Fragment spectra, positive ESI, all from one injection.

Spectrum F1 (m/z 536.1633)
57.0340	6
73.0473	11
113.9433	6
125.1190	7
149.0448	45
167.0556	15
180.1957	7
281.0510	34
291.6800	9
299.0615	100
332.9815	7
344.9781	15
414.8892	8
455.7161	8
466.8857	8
No confident match or formula. Retention time: 880 s.

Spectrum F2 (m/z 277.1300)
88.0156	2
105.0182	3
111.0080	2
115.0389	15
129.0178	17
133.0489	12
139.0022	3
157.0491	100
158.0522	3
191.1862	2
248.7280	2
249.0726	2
No confident match or formula. Retention time: 837 s.

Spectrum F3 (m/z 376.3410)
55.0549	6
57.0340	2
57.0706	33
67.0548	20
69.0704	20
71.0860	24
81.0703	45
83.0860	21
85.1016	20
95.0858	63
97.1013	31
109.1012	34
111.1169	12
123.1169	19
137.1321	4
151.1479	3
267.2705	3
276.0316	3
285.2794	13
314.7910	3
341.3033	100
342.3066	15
[M+NH4]+ of C21H42O4. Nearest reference: MG 18:0; the fit is partial. Retention time: 754 s.
Peaks: 71.0860: C5H11+; 81.0703: C6H9+; 83.0860: C6H11+; 85.1016: C6H13+; 95.0858: C7H11+; 97.1013: C7H13+; 109.1012: C8H13+; 111.1169: C8H15+; 123.1169: C9H15+; 137.1321: C10H17+; 151.1479: C11H19+; 285.2794: C18H37O2+ loss of C3H9NO2; 341.3033: C21H41O3+ loss of H2O + NH3

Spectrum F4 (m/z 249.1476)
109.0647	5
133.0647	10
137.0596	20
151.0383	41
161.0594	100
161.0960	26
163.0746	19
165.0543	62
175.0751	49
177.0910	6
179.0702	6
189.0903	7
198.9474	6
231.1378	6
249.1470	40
Ion formula C15H21O3+; adduct and structure open. Estimated probability 1.00. Retention time: 707 s.
Peaks: 109.0647: C7H9O+ loss of C8H12O2; 133.0647: C9H9O+ loss of C6H12O2; 137.0596: C8H9O2+ loss of C7H12O; 151.0383: C8H7O3+ loss of C7H14; 161.0594: C10H9O2+ loss of C5H12O; 161.0960: C11H13O+ loss of C4H8O2; 163.0746: C10H11O2+ loss of C5H10O; 165.0543: C9H9O3+ loss of C6H12; 175.0751: C11H11O2+ loss of C4H10O; 177.0910: C11H13O2+ loss of C4H8O; 179.0702: C10H11O3+ loss of C5H10; 189.0903: C12H13O2+ loss of C3H8O; 231.1378: C15H19O2+ loss of H2O; 249.1470: precursor

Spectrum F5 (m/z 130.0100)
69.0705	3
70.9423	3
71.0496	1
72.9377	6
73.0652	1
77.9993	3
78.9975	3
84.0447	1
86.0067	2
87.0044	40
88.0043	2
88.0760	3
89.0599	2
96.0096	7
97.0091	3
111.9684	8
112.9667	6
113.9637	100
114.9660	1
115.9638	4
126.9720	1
Unknown. Retention time: 872 s.

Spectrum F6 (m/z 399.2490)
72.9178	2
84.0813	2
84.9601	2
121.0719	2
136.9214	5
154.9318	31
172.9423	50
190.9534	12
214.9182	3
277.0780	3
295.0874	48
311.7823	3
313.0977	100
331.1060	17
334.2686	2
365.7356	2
No confident match or formula. Retention time: 861 s.

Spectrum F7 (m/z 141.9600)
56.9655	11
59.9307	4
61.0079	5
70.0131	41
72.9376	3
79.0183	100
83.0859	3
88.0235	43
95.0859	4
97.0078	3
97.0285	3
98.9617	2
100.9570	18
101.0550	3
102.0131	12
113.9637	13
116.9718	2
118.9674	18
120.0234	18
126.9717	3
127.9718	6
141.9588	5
No annotation. Retention time: 863 s.

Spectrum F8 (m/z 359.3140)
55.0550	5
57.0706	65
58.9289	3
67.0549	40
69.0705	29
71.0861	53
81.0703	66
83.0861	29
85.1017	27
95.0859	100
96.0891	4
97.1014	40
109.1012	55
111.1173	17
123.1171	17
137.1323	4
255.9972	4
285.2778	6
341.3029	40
Lipid MG 18:0 (C21H42O4, [M+H]+), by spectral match. Retention time: 752 s.
Peaks: 55.0550: C4H7+; 57.0706: C4H9+; 67.0549: C5H7+; 69.0705: C5H9+; 71.0861: C5H11+; 81.0703: C6H9+; 83.0861: C6H11+; 85.1017: C6H13+; 95.0859: C7H11+; 97.1014: C7H13+; 109.1012: C8H13+; 111.1173: C8H15+; 123.1171: C9H15+; 137.1323: C10H17+; 285.2778: C18H37O2+ loss of C3H6O2; 341.3029: C21H41O3+ loss of H2O

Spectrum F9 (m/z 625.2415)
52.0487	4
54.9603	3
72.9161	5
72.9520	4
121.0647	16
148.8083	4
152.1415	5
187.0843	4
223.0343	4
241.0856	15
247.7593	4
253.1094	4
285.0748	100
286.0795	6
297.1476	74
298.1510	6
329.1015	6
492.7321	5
Unassigned. Retention time: 710 s.

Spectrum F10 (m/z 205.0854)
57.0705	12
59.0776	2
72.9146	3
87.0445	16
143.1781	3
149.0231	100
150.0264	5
Ion formula C12H13O3+; adduct and structure open. Estimated probability 1.00. Retention time: 851 s.
Peaks: 57.0705: C4H9+ loss of C8H4O3; 87.0445: C4H7O2+ loss of C8H6O; 149.0231: C8H5O3+ loss of C4H8

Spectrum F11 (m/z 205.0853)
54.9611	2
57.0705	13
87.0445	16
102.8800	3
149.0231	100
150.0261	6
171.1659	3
Ion formula C12H13O3+; adduct and structure open. Estimated probability 1.00. Retention time: 840 s.
Peaks: 57.0705: C4H9+ loss of C8H4O3; 87.0445: C4H7O2+ loss of C8H6O; 149.0231: C8H5O3+ loss of C4H8

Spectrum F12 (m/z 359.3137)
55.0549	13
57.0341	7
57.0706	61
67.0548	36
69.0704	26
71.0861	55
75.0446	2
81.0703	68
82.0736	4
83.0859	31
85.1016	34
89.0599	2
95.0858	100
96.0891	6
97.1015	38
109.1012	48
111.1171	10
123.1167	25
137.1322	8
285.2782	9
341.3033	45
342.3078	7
C21H42O4, seen as [M+H]+: MG 18:0. Retention time: 742 s.
Peaks: 55.0549: C4H7+; 57.0341: C3H5O+; 57.0706: C4H9+; 67.0548: C5H7+; 69.0704: C5H9+; 71.0861: C5H11+; 75.0446: C3H7O2+; 81.0703: C6H9+; 83.0859: C6H11+; 85.1016: C6H13+; 95.0858: C7H11+; 97.1015: C7H13+; 109.1012: C8H13+; 111.1171: C8H15+; 123.1167: C9H15+; 137.1322: C10H17+; 285.2782: C18H37O2+ loss of C3H6O2; 341.3033: C21H41O3+ loss of H2O

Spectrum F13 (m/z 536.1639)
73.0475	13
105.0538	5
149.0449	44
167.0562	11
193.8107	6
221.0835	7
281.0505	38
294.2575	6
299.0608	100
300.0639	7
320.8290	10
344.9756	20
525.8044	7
Unassigned. Retention time: 870 s.

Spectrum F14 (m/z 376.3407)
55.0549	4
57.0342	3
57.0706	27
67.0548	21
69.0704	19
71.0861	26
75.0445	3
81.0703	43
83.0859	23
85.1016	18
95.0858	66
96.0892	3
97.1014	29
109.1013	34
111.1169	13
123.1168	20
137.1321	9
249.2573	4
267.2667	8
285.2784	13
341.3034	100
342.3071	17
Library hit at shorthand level: MG 18:0 | C21H42O4 | [M+NH4]+. Retention time: 743 s.
Peaks: 71.0861: C5H11+; 75.0445: C3H7O2+; 81.0703: C6H9+; 83.0859: C6H11+; 85.1016: C6H13+; 95.0858: C7H11+; 97.1014: C7H13+; 109.1013: C8H13+; 111.1169: C8H15+; 123.1168: C9H15+; 137.1321: C10H17+; 249.2573: C18H33+ loss of C3H13NO4; 267.2667: C18H35O+ loss of C3H11NO3; 285.2784: C18H37O2+ loss of C3H9NO2; 341.3034: C21H41O3+ loss of H2O + NH3

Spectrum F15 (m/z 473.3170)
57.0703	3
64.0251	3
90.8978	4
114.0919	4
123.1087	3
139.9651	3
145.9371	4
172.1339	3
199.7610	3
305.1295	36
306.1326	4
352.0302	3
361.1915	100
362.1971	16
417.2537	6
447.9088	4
No confident match or formula. Retention time: 745 s.

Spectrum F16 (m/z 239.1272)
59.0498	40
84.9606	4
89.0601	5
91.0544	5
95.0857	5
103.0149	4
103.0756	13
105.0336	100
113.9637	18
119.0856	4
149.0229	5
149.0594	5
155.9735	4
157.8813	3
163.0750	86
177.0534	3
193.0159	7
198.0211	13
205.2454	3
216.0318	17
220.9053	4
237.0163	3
Ion C13H19O4+, likely [M+H]+ of C13H18O4; structure open. Estimated probability 0.96. Retention time: 873 s.
Possible structures for C13H18O4 [M+H]+ (probability): 2-[2-(2-methoxyethoxy)ethoxy]-1-phenylethanone, COCCOCCOCC(=O)c1ccccc1 (14%); 1-(2-hydroxypropoxy)propan-2-yl benzoate, CC(O)COCC(C)OC(=O)c1ccccc1 (9%); not listed (77%)
Peaks: 59.0498: C3H7O+ loss of C10H12O3; 89.0601: C4H9O2+ loss of C9H10O2; 91.0544: C7H7+ loss of C6H12O4; 95.0857: C7H11+ loss of C6H8O4; 103.0756: C5H11O2+ loss of C8H8O2; 105.0336: C7H5O+ loss of C6H14O3; 119.0856: C9H11+ loss of C4H8O4; 149.0594: C9H9O2+ loss of C4H10O2; 163.0750: C10H11O2+ loss of C3H8O2

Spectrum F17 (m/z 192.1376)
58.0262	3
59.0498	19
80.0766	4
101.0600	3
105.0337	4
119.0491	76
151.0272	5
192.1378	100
Ion formula C12H18NO+; adduct and structure open. Class: Benzene and substituted derivatives. Estimated probability 1.00. Retention time: 848 s.
Peaks: 59.0498: C3H7O+ loss of C9H11N; 105.0337: C7H5O+ loss of C5H13N; 119.0491: C8H7O+ loss of C4H11N; 192.1378: precursor

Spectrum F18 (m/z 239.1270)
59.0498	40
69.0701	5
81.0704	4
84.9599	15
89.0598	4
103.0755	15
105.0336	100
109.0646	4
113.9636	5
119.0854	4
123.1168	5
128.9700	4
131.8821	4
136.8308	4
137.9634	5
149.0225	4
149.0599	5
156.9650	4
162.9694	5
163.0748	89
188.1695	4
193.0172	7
Ion C13H19O4+, likely [M+H]+ of C13H18O4; structure open. Estimated probability 0.96. Retention time: 862 s.
Possible structures for C13H18O4 [M+H]+ (probability): 2-[2-(2-methoxyethoxy)ethoxy]-1-phenylethanone, COCCOCCOCC(=O)c1ccccc1 (14%); 1-(2-hydroxypropoxy)propan-2-yl benzoate, CC(O)COCC(C)OC(=O)c1ccccc1 (9%); not listed (77%)
Peaks: 59.0498: C3H7O+ loss of C10H12O3; 69.0701: C5H9+ loss of C8H10O4; 81.0704: C6H9+ loss of C7H10O4; 103.0755: C5H11O2+ loss of C8H8O2; 105.0336: C7H5O+ loss of C6H14O3; 109.0646: C7H9O+ loss of C6H10O3; 119.0854: C9H11+ loss of C4H8O4; 123.1168: C9H15+ loss of C4H4O4; 149.0599: C9H9O2+ loss of C4H10O2; 163.0748: C10H11O2+ loss of C3H8O2

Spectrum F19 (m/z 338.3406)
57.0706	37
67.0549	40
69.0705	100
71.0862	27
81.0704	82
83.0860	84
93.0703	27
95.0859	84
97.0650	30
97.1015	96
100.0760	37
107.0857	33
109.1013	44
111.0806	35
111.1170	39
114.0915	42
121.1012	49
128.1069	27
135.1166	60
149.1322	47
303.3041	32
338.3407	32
Ion formula C22H44NO+; adduct and structure open. Class: Fatty Acyls. Estimated probability 1.00. Retention time: 818 s.
Peaks: 57.0706: C4H9+; 67.0549: C5H7+; 69.0705: C5H9+; 71.0862: C5H11+; 81.0704: C6H9+; 83.0860: C6H11+; 93.0703: C7H9+; 95.0859: C7H11+; 97.0650: C6H9O+; 97.1015: C7H13+; 100.0760: C5H10NO+; 107.0857: C8H11+; 109.1013: C8H13+; 111.0806: C7H11O+; 111.1170: C8H15+; 114.0915: C6H12NO+; 121.1012: C9H13+; 128.1069: C7H14NO+; 135.1166: C10H15+; 149.1322: C11H17+ loss of C11H27NO; 303.3041: C22H39+ loss of H2O + NH3; 338.3407: precursor

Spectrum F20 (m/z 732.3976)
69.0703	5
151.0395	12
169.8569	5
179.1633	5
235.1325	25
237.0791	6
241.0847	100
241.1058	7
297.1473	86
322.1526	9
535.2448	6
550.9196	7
No confident match or formula. Retention time: 715 s.

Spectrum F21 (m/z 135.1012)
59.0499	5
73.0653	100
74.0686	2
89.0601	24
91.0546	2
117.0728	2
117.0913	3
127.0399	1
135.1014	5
Ion formula C6H15O3+; adduct and structure open. Estimated probability 1.00. Retention time: 716 s.
Peaks: 59.0499: C3H7O+ loss of C3H8O2; 73.0653: C4H9O+ loss of C2H6O2; 89.0601: C4H9O2+ loss of C2H6O; 135.1014: precursor

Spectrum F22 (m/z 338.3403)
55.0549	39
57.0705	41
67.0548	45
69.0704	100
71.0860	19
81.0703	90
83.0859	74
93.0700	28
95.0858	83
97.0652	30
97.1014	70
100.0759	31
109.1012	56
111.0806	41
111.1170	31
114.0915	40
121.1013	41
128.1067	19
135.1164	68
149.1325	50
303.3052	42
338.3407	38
C22H43NO, seen as [M+H]+: FA 22:1 amide. Double-bond position and branching are not determined. Retention time: 850 s.
Peaks: 55.0549: C4H7+; 57.0705: C4H9+; 67.0548: C5H7+; 69.0704: C5H9+; 71.0860: C5H11+; 81.0703: C6H9+; 83.0859: C6H11+; 93.0700: C7H9+; 95.0858: C7H11+; 97.0652: C6H9O+; 97.1014: C7H13+; 100.0759: C5H10NO+; 109.1012: C8H13+; 111.0806: C7H11O+; 111.1170: C8H15+; 114.0915: C6H12NO+; 121.1013: C9H13+; 128.1067: C7H14NO+; 135.1164: C10H15+; 149.1325: C11H17+ loss of C11H27NO; 303.3052: C22H39+ loss of H2O + NH3; 338.3407: precursor

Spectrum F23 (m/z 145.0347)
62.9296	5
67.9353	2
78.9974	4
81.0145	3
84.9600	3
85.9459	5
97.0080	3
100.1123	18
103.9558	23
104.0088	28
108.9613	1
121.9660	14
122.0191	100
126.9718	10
No annotation. Retention time: 867 s.

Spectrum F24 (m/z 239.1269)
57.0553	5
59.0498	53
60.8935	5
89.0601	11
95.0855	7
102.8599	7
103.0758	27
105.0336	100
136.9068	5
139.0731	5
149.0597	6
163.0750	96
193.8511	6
Ion C13H19O4+, likely [M+H]+ of C13H18O4; structure open. Estimated probability 0.97. Retention time: 837 s.
Possible structures for C13H18O4 [M+H]+ (probability): 2-[2-(2-methoxyethoxy)ethoxy]-1-phenylethanone, COCCOCCOCC(=O)c1ccccc1 (14%); 1-(2-hydroxypropoxy)propan-2-yl benzoate, CC(O)COCC(C)OC(=O)c1ccccc1 (9%); not listed (77%)
Peaks: 59.0498: C3H7O+ loss of C10H12O3; 89.0601: C4H9O2+ loss of C9H10O2; 95.0855: C7H11+ loss of C6H8O4; 103.0758: C5H11O2+ loss of C8H8O2; 105.0336: C7H5O+ loss of C6H14O3; 149.0597: C9H9O2+ loss of C4H10O2; 163.0750: C10H11O2+ loss of C3H8O2

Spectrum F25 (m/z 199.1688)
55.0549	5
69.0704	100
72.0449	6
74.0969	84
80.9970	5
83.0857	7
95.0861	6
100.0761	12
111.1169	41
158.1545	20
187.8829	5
Ion C12H23O2+, likely [M+H]+ of C12H22O2; structure open. Estimated probability 0.97. Retention time: 834 s.
Peaks: 55.0549: C4H7+ loss of C8H16O2; 69.0704: C5H9+ loss of C7H14O2; 83.0857: C6H11+ loss of C6H12O2; 95.0861: C7H11+ loss of C5H12O2; 111.1169: C8H15+ loss of C4H8O2

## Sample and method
Listed for the study as a whole: Bacteria, Fungi
Mass spectrometer: Q Exactive Plus
Preparation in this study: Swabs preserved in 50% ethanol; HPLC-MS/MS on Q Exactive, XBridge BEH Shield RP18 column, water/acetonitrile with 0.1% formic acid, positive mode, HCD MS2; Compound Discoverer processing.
Material: building material coupon swab
Setting: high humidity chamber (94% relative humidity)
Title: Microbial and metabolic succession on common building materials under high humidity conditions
Keywords: metabolomics, built environment
